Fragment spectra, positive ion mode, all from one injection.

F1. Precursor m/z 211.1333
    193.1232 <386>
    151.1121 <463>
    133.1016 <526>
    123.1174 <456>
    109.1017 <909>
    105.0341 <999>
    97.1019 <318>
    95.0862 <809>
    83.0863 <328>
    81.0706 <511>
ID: Composition C12H19O3+; not identified further. Retention time: 15.5 min.
Peak assignments: 81.0706: C6H9+; 83.0863: C6H11+; 95.0862: C7H11+; 97.1019: C7H13+; 105.0341: C7H5O+; 109.1017: C8H13+; 123.1174: C9H15+ (C3H4O3 lost); 133.1016: C10H13+ (C2H6O3 lost); 151.1121: C10H15O+ (C2H4O2 lost); 193.1232: C12H17O2+ (H2O lost)

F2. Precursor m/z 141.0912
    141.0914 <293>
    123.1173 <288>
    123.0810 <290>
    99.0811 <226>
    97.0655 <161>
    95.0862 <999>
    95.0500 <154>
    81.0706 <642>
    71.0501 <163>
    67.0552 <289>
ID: Likely formula C8H12O2 ([M+H]+, ion C8H13O2+). Retention time: 15.5 min.
Peak assignments: 67.0552: C5H7+ (C3H6O2 lost); 71.0501: C4H7O+ (C4H6O lost); 81.0706: C6H9+ (C2H4O2 lost); 95.0500: C6H7O+ (C2H6O lost); 95.0862: C7H11+ (CH2O2 lost); 97.0655: C6H9O+ (C2H4O lost); 99.0811: C6H11O+ (C2H2O lost); 123.0810: C8H11O+ (H2O lost); 141.0914: precursor

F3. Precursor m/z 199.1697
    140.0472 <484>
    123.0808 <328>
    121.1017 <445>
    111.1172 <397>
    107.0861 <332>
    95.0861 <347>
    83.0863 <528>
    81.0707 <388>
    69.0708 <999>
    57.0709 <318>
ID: Likely formula C12H22O2 ([M+H]+, ion C12H23O2+). Retention time: 15.5 min.
Peak assignments: 57.0709: C4H9+; 69.0708: C5H9+; 81.0707: C6H9+; 83.0863: C6H11+; 95.0861: C7H11+; 107.0861: C8H11+ (C4H12O2 lost); 111.1172: C8H15+ (C4H8O2 lost); 121.1017: C9H13+ (C3H10O2 lost)

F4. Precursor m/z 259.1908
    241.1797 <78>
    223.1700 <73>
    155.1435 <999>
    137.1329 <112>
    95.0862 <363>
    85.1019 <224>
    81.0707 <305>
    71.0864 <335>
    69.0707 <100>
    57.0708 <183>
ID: Likely formula C14H26O4 ([M+H]+, ion C14H27O4+). Retention time: 15.6 min.
Candidates for C14H26O4 [M+H]+, with the chance of each: CCCCCCCCCC(=O)CC(O)CC(=O)O (in silico) (0.17); none of these (0.83)
Peak assignments: 57.0708: C4H9+; 69.0707: C5H9+; 71.0864: C5H11+; 81.0707: C6H9+; 85.1019: C6H13+; 95.0862: C7H11+; 137.1329: C10H17+; 155.1435: C10H19O+; 223.1700: C14H23O2+ (2 H2O lost); 241.1797: C14H25O3+ (H2O lost)

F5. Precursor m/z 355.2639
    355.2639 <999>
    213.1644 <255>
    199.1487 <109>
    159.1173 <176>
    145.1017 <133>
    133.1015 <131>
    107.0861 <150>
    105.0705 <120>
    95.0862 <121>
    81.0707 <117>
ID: Composition C24H35O2+; not identified further. Likely class: Steroids and steroid derivatives. Retention time: 15.4 min.
Peak assignments: 81.0707: C6H9+; 95.0862: C7H11+; 105.0705: C8H9+; 107.0861: C8H11+; 133.1015: C10H13+; 145.1017: C11H13+; 159.1173: C12H15+; 199.1487: C15H19+; 213.1644: C16H21+; 355.2639: precursor

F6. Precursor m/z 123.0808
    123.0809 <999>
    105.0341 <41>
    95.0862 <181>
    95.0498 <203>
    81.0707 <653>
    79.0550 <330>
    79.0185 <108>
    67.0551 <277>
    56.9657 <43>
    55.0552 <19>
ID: Likely formula C8H10O ([M+H]+, ion C8H11O+). Retention time: 15.4 min.
Candidates for C8H10O [M+H]+, with the chance of each: 4-Ethylphenol, CCc1ccc(O)cc1 (0.07); 1-Phenylethanol, CC(O)c1ccccc1 (0.07); 2-Ethylphenol, CCc1ccccc1O (0.04); 2-Methylbenzyl alcohol, Cc1ccccc1CO (0.03); none of these (0.79)
Peak assignments: 67.0551: C5H7+ (C3H4O lost); 79.0185: C5H3O+ (C3H8 lost); 79.0550: C6H7+ (C2H4O lost); 81.0707: C6H9+ (C2H2O lost); 95.0498: C6H7O+ (C2H4 lost); 95.0862: C7H11+ (CO lost); 123.0809: precursor

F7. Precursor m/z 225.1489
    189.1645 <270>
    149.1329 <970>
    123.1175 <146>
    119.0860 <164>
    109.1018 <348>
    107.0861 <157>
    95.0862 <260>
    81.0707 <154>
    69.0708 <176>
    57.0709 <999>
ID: Composition C13H21O3+; not identified further. Retention time: 15.6 min.
Peak assignments: 57.0709: C4H9+; 69.0708: C5H9+; 81.0707: C6H9+; 95.0862: C7H11+; 107.0861: C8H11+; 109.1018: C8H13+; 119.0860: C9H11+; 123.1175: C9H15+; 149.1329: C11H17+ (C2H4O3 lost)

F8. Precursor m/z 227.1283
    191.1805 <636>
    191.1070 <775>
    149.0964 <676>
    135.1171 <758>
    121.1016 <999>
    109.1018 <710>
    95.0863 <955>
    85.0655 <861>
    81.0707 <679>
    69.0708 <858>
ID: Composition C12H19O4+; not identified further. Retention time: 15.4 min.
Peak assignments: 69.0708: C5H9+; 81.0707: C6H9+; 85.0655: C5H9O+; 95.0863: C7H11+; 109.1018: C8H13+; 121.1016: C9H13+; 135.1171: C10H15+ (C2H4O4 lost); 149.0964: C10H13O+ (C2H6O3 lost); 191.1070: C12H15O2+ (2 H2O lost)

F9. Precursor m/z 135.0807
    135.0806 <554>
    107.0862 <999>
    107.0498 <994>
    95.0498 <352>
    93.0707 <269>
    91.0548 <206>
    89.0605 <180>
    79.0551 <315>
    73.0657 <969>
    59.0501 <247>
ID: Composition C9H11O+; not identified further. Retention time: 15.5 min.
Peak assignments: 59.0501: C3H7O+ (C6H4 lost); 79.0551: C6H7+ (C3H4O lost); 91.0548: C7H7+ (C2H4O lost); 93.0707: C7H9+ (C2H2O lost); 95.0498: C6H7O+ (C3H4 lost); 107.0498: C7H7O+ (C2H4 lost); 107.0862: C8H11+ (CO lost); 135.0806: precursor

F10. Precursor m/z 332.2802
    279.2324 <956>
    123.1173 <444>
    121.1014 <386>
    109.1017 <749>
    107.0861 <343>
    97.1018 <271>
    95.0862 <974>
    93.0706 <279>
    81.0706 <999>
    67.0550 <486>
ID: Likely formula C18H34O4 ([M+NH4]+, ion C18H38NO4+). Retention time: 15.5 min.
Peak assignments: 67.0550: C5H7+; 81.0706: C6H9+; 93.0706: C7H9+; 95.0862: C7H11+; 97.1018: C7H13+; 107.0861: C8H11+; 109.1017: C8H13+; 121.1014: C9H13+; 123.1173: C9H15+; 279.2324: C18H31O2+ (2 H2O + NH3 lost)

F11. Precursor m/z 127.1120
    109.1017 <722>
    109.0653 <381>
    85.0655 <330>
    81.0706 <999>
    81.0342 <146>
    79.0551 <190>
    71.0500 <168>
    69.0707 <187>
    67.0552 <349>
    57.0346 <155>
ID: Likely formula C8H14O ([M+H]+, ion C8H15O+). Retention time: 15.6 min.
Peak assignments: 57.0346: C3H5O+ (C5H10 lost); 67.0552: C5H7+ (C3H8O lost); 69.0707: C5H9+ (C3H6O lost); 71.0500: C4H7O+ (C4H8 lost); 79.0551: C6H7+ (C2H8O lost); 81.0706: C6H9+ (C2H6O lost); 85.0655: C5H9O+ (C3H6 lost); 109.1017: C8H13+ (H2O lost)

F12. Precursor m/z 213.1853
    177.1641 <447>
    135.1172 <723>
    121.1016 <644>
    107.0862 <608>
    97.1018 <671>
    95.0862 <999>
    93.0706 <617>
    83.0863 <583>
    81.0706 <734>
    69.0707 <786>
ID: Likely formula C13H24O2 ([M+H]+, ion C13H25O2+). Retention time: 15.6 min.
Peak assignments: 69.0707: C5H9+; 81.0706: C6H9+; 83.0863: C6H11+; 93.0706: C7H9+; 95.0862: C7H11+; 97.1018: C7H13+; 107.0862: C8H11+; 135.1172: C10H15+ (C3H10O2 lost); 177.1641: C13H21+ (2 H2O lost)

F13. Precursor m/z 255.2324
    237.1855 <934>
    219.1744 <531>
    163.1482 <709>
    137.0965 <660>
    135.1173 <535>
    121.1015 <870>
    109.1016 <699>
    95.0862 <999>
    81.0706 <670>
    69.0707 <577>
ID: Composition C16H31O2+; not identified further. Retention time: 15.5 min.
Peak assignments: 69.0707: C5H9+; 81.0706: C6H9+; 95.0862: C7H11+; 109.1016: C8H13+; 121.1015: C9H13+; 135.1173: C10H15+; 137.0965: C9H13O+

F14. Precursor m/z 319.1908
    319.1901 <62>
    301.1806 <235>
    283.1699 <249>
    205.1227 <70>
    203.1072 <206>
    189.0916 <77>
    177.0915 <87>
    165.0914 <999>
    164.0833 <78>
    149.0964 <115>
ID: Composition C19H27O4+; not identified further. Retention time: 15.6 min.
Peak assignments: 149.0964: C10H13O+; 165.0914: C10H13O2+; 177.0915: C11H13O2+; 189.0916: C12H13O2+; 203.1072: C13H15O2+; 205.1227: C13H17O2+; 283.1699: C19H23O2+ (2 H2O lost); 301.1806: C19H25O3+ (H2O lost); 319.1901: precursor

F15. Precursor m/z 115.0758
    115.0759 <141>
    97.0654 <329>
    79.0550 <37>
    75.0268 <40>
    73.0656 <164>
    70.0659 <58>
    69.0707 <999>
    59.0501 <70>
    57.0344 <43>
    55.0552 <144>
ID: Likely formula C6H10O2 ([M+H]+, ion C6H11O2+). Likely class: Lactones. Retention time: 15.6 min.
Peak assignments: 55.0552: C4H7+ (C2H4O2 lost); 57.0344: C3H5O+ (C3H6O lost); 59.0501: C3H7O+ (C3H4O lost); 69.0707: C5H9+ (CH2O2 lost); 73.0656: C4H9O+ (C2H2O lost); 97.0654: C6H9O+ (H2O lost); 115.0759: precursor

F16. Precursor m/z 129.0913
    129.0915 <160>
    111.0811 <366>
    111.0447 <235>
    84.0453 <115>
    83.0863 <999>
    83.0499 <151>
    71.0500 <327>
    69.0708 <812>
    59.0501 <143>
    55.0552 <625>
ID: Likely formula C7H12O2 ([M+H]+, ion C7H13O2+). Retention time: 15.5 min.
Peak assignments: 55.0552: C4H7+ (C3H6O2 lost); 59.0501: C3H7O+ (C4H6O lost); 69.0708: C5H9+ (C2H4O2 lost); 71.0500: C4H7O+ (C3H6O lost); 83.0499: C5H7O+ (C2H6O lost); 83.0863: C6H11+ (CH2O2 lost); 111.0811: C7H11O+ (H2O lost); 129.0915: precursor

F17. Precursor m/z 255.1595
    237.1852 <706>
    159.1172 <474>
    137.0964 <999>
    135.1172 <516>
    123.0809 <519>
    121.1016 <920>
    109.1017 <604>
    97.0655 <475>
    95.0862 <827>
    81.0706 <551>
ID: Composition C14H23O4+; not identified further. Retention time: 15.4 min.
Peak assignments: 81.0706: C6H9+; 95.0862: C7H11+; 97.0655: C6H9O+; 109.1017: C8H13+; 121.1016: C9H13+; 123.0809: C8H11O+; 135.1172: C10H15+; 137.0964: C9H13O+; 159.1172: C12H15+ (C2H8O4 lost)

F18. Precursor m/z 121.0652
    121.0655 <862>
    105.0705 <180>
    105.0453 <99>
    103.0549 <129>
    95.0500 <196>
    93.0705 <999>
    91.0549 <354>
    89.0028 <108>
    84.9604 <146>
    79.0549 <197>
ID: Composition C8H9O+; not identified further. Retention time: 15.4 min.
Peak assignments: 79.0549: C6H7+ (C2H2O lost); 91.0549: C7H7+ (CH2O lost); 93.0705: C7H9+ (CO lost); 95.0500: C6H7O+ (C2H2 lost); 103.0549: C8H7+ (H2O lost); 121.0655: precursor

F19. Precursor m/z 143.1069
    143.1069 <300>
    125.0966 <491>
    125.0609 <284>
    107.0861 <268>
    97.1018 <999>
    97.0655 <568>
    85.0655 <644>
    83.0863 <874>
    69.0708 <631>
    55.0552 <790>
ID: Composition C8H15O2+; not identified further. Retention time: 15.5 min.
Peak assignments: 55.0552: C4H7+ (C4H8O2 lost); 69.0708: C5H9+ (C3H6O2 lost); 83.0863: C6H11+ (C2H4O2 lost); 85.0655: C5H9O+ (C3H6O lost); 97.0655: C6H9O+ (C2H6O lost); 97.1018: C7H13+ (CH2O2 lost); 107.0861: C8H11+ (2 H2O lost); 125.0966: C8H13O+ (H2O lost); 143.1069: precursor

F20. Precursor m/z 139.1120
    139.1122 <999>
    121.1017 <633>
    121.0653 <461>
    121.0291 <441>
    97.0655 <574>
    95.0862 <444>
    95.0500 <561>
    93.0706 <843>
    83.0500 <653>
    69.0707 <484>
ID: Composition C9H15O+; not identified further. Retention time: 15.5 min.
Peak assignments: 69.0707: C5H9+ (C4H6O lost); 83.0500: C5H7O+ (C4H8 lost); 93.0706: C7H9+ (C2H6O lost); 95.0500: C6H7O+ (C3H8 lost); 95.0862: C7H11+ (C2H4O lost); 97.0655: C6H9O+ (C3H6 lost); 121.1017: C9H13+ (H2O lost); 139.1122: precursor

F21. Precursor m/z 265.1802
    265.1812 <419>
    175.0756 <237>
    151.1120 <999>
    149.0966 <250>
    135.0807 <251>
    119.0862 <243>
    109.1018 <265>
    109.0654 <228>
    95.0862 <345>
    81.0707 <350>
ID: Composition C16H25O3+; not identified further. Retention time: 15.4 min.
Peak assignments: 81.0707: C6H9+; 95.0862: C7H11+; 109.0654: C7H9O+; 109.1018: C8H13+; 119.0862: C9H11+; 135.0807: C9H11O+; 149.0966: C10H13O+; 151.1120: C10H15O+; 265.1812: precursor

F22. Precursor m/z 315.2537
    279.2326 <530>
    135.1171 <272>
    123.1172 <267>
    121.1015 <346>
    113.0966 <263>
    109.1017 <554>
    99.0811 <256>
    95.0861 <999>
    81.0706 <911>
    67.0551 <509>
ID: Likely formula C18H34O4 ([M+H]+, ion C18H35O4+). Retention time: 15.5 min.
Candidates for C18H34O4 [M+H]+, with the chance of each: 18-hydroxy-(9,10)-epoxy-octadecanoate, O=C(O)CCCCCCCC1OC1CCCCCCCCO (0.10); none of these (0.90)
Peak assignments: 67.0551: C5H7+; 81.0706: C6H9+; 95.0861: C7H11+; 99.0811: C6H11O+; 109.1017: C8H13+; 113.0966: C7H13O+; 121.1015: C9H13+; 123.1172: C9H15+; 135.1171: C10H15+; 279.2326: C18H31O2+ (2 H2O lost)

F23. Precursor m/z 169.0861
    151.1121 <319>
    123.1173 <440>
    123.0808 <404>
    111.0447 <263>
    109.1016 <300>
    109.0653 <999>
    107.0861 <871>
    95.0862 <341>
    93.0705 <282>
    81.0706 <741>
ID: Likely formula C9H12O3 ([M+H]+, ion C9H13O3+). Retention time: 15.5 min.
Peak assignments: 81.0706: C6H9+ (C3H4O3 lost); 93.0705: C7H9+ (C2H4O3 lost); 95.0862: C7H11+ (C2H2O3 lost); 107.0861: C8H11+ (CH2O3 lost); 109.0653: C7H9O+ (C2H4O2 lost); 111.0447: C6H7O2+ (C3H6O lost); 123.0808: C8H11O+ (CH2O2 lost)

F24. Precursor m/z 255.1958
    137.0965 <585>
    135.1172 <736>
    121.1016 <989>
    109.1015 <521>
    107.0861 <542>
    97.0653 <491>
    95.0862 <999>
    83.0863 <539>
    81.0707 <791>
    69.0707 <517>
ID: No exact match. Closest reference: 8-hydroxy-8-(3-octyloxiran-2-yl)octanoic acid, CCCCCCCCC1OC1C(O)CCCCCCC(=O)O ([M+H-H2O]+ 297.2424), shifted by -42.0470 (-C3H6). Ion formula C15H27O3+. The scaffold is a hypothesis. Retention time: 15.6 min.
Peak assignments: 69.0707: C5H9+; 81.0707: C6H9+; 83.0863: C6H11+; 95.0862: C7H11+; 97.0653: C6H9O+; 107.0861: C8H11+; 109.1015: C8H13+; 121.1016: C9H13+; 135.1172: C10H15+; 137.0965: C9H13O+

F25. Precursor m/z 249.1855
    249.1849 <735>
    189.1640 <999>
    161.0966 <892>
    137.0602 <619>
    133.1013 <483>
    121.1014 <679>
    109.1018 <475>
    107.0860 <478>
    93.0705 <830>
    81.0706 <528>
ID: Composition C16H25O2+; not identified further. Retention time: 15.5 min.
Peak assignments: 81.0706: C6H9+; 93.0705: C7H9+; 107.0860: C8H11+; 109.1018: C8H13+; 121.1014: C9H13+; 133.1013: C10H13+; 137.0602: C8H9O2+; 161.0966: C11H13O+ (C5H12O lost); 189.1640: C14H21+ (C2H4O2 lost); 249.1849: precursor

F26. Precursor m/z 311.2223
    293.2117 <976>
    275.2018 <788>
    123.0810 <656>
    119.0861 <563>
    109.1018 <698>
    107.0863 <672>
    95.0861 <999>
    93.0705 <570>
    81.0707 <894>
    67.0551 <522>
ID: Composition C18H31O4+; not identified further. Retention time: 15.5 min.
Peak assignments: 67.0551: C5H7+; 81.0707: C6H9+; 93.0705: C7H9+; 95.0861: C7H11+; 107.0863: C8H11+; 109.1018: C8H13+; 119.0861: C9H11+; 123.0810: C8H11O+; 275.2018: C18H27O2+ (2 H2O lost); 293.2117: C18H29O3+ (H2O lost)

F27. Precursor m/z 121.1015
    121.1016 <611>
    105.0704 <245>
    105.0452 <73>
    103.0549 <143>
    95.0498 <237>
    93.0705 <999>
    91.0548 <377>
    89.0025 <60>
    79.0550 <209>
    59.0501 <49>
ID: Composition C9H13+; not identified further. Retention time: 15.4 min.
Candidates for C9H14O [M+H-H2O]+, with the chance of each: 2-methylocta-3,5,7-trien-2-ol, C=CC=CC=CC(C)(C)O (0.13); nona-3,5,7-trien-2-ol, CC=CC=CC=CC(C)O (0.09); 2,6-dimethylhept-5-en-3-yn-2-ol, CC(C)=CC#CC(C)(C)O (0.04); none of these (0.74)
Peak assignments: 79.0550: C6H7+ (C3H6 lost); 91.0548: C7H7+ (C2H6 lost); 93.0705: C7H9+ (C2H4 lost); 105.0704: C8H9+ (CH4 lost); 121.1016: precursor

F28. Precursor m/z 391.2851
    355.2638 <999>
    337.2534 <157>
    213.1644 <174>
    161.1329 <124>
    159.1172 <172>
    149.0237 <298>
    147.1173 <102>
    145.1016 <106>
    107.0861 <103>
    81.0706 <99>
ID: Neutral formula C24H40O5 ([M+H-H2O]+); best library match cholic acid, SMILES CC(CCC(=O)O)C1CCC2C3C(O)CC4CC(O)CCC4(C)C3CC(O)C12C. Could also be Cygnocholic acid (CC(CCC(=O)O)C1CC(O)C2C3C(O)CC4CC(O)CCC4(C)C3CCC12C). Compound class: Lipids and lipid-like molecules > Steroids and steroid derivatives. Retention time: 15.6 min.
Peak assignments: 81.0706: C6H9+; 107.0861: C8H11+; 145.1016: C11H13+; 147.1173: C11H15+; 149.0237: C8H5O3+; 159.1172: C12H15+; 161.1329: C12H17+; 213.1644: C16H21+; 337.2534: C24H33O+ (3 H2O lost); 355.2638: C24H35O2+ (2 H2O lost)

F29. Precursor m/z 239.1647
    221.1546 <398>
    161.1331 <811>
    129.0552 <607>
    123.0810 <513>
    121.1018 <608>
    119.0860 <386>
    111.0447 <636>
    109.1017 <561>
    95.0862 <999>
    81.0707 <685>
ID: Composition C14H23O3+; not identified further. Retention time: 15.6 min.
Peak assignments: 81.0707: C6H9+; 95.0862: C7H11+; 109.1017: C8H13+; 111.0447: C6H7O2+; 119.0860: C9H11+; 121.1018: C9H13+; 123.0810: C8H11O+; 129.0552: C6H9O3+; 161.1331: C12H17+ (C2H6O3 lost); 221.1546: C14H21O2+ (H2O lost)

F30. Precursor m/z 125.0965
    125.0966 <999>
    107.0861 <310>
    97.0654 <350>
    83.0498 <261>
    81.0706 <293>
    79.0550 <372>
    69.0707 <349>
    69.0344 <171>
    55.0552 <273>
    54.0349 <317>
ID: Composition C8H13O+; not identified further. Retention time: 15.4 min.
Peak assignments: 55.0552: C4H7+ (C4H6O lost); 69.0344: C4H5O+ (C4H8 lost); 69.0707: C5H9+ (C3H4O lost); 79.0550: C6H7+ (C2H6O lost); 81.0706: C6H9+ (C2H4O lost); 83.0498: C5H7O+ (C3H6 lost); 97.0654: C6H9O+ (C2H4 lost); 107.0861: C8H11+ (H2O lost); 125.0966: precursor

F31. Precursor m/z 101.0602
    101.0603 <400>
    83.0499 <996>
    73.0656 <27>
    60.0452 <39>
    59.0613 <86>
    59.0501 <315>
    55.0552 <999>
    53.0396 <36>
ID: Composition C5H9O2+; not identified further. Likely class: Lactones. Retention time: 15.5 min.
Peak assignments: 55.0552: C4H7+ (CH2O2 lost); 59.0501: C3H7O+ (C2H2O lost); 83.0499: C5H7O+ (H2O lost); 101.0603: precursor

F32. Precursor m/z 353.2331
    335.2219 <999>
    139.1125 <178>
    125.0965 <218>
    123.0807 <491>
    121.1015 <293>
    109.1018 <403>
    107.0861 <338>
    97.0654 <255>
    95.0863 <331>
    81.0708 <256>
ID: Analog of 6-Oxocativic acid (CC1=CC(=O)C2C(C)(C)CCCC2(C)C1CCC(C)CC(=O)O); mass difference +31.9898, +O2. Ion C20H33O5+, neutral C20H32O5. The link is tentative. Retention time: 15.5 min.
Peak assignments: 81.0708: C6H9+; 95.0863: C7H11+; 97.0654: C6H9O+; 107.0861: C8H11+; 109.1018: C8H13+; 121.1015: C9H13+; 123.0807: C8H11O+; 139.1125: C9H15O+; 335.2219: C20H31O4+ (H2O lost)

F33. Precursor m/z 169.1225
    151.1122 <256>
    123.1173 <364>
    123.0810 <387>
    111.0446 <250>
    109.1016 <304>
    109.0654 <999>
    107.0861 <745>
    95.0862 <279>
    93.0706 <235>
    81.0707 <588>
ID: Composition C10H17O2+; not identified further. Retention time: 15.6 min.
Peak assignments: 81.0707: C6H9+ (C4H8O2 lost); 93.0706: C7H9+ (C3H8O2 lost); 95.0862: C7H11+ (C3H6O2 lost); 107.0861: C8H11+ (C2H6O2 lost); 109.0654: C7H9O+ (C3H8O lost); 109.1016: C8H13+ (C2H4O2 lost); 111.0446: C6H7O2+ (C4H10 lost); 123.0810: C8H11O+ (C2H6O lost); 123.1173: C9H15+ (CH2O2 lost); 151.1122: C10H15O+ (H2O lost)

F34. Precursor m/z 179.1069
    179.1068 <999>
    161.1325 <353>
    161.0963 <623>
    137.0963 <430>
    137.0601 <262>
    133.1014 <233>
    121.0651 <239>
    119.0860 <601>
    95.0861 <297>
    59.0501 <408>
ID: Composition C11H15O2+; not identified further. Retention time: 15.5 min.
Peak assignments: 59.0501: C3H7O+; 95.0861: C7H11+ (C4H4O2 lost); 119.0860: C9H11+ (C2H4O2 lost); 121.0651: C8H9O+ (C3H6O lost); 133.1014: C10H13+ (CH2O2 lost); 137.0601: C8H9O2+ (C3H6 lost); 137.0963: C9H13O+ (C2H2O lost); 161.0963: C11H13O+ (H2O lost); 179.1068: precursor

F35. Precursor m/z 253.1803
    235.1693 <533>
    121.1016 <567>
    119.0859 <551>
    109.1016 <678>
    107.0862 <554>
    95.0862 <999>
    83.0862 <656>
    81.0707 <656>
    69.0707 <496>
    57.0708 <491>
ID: Composition C15H25O3+; not identified further. Retention time: 15.4 min.
Peak assignments: 57.0708: C4H9+; 69.0707: C5H9+; 81.0707: C6H9+; 83.0862: C6H11+; 95.0862: C7H11+; 107.0862: C8H11+; 109.1016: C8H13+; 119.0859: C9H11+; 121.1016: C9H13+; 235.1693: C15H23O2+ (H2O lost)

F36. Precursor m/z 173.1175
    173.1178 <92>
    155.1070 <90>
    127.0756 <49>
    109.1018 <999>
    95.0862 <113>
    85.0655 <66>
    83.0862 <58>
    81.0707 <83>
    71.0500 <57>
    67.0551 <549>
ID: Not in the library, but it fragments like FA 9:2 offset by +18.0106 = +H2O. Ion formula C9H17O3+. Suggests water added: a hydrated form, or a less dehydrated ion of the same compound. Retention time: 15.6 min.
Peak assignments: 67.0551: C5H7+; 71.0500: C4H7O+; 81.0707: C6H9+ (C3H8O3 lost); 83.0862: C6H11+ (C3H6O3 lost); 85.0655: C5H9O+ (C4H8O2 lost); 95.0862: C7H11+ (C2H6O3 lost); 109.1018: C8H13+ (CH2O2 + H2O lost); 127.0756: C7H11O2+ (C2H6O lost); 155.1070: C9H15O2+ (H2O lost); 173.1178: precursor

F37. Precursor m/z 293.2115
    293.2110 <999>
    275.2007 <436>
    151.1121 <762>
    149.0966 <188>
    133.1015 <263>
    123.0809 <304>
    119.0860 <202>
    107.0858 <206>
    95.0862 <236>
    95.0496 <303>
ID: Composition C18H29O3+; not identified further. Retention time: 15.6 min.
Peak assignments: 95.0496: C6H7O+; 95.0862: C7H11+; 107.0858: C8H11+; 119.0860: C9H11+; 123.0809: C8H11O+; 133.1015: C10H13+; 149.0966: C10H13O+; 151.1121: C10H15O+; 275.2007: C18H27O2+ (H2O lost); 293.2110: precursor

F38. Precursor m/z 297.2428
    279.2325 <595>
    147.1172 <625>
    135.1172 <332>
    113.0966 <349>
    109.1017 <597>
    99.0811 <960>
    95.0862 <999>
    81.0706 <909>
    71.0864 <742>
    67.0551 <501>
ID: Composition C18H33O3+; not identified further. Retention time: 15.6 min.
Peak assignments: 67.0551: C5H7+; 71.0864: C5H11+; 81.0706: C6H9+; 95.0862: C7H11+; 99.0811: C6H11O+; 109.1017: C8H13+; 113.0966: C7H13O+; 135.1172: C10H15+; 147.1172: C11H15+; 279.2325: C18H31O2+ (H2O lost)

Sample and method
Sample origin: Mus musculus
MS platform: Q-Exactive
Study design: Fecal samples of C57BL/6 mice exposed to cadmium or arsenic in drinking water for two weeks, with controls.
Medium: drinking water
Strain: C57BL/6
Time: 2 weeks exposure
Method: nanoLC Q-Exactive positive DDA
Material: feces
Title: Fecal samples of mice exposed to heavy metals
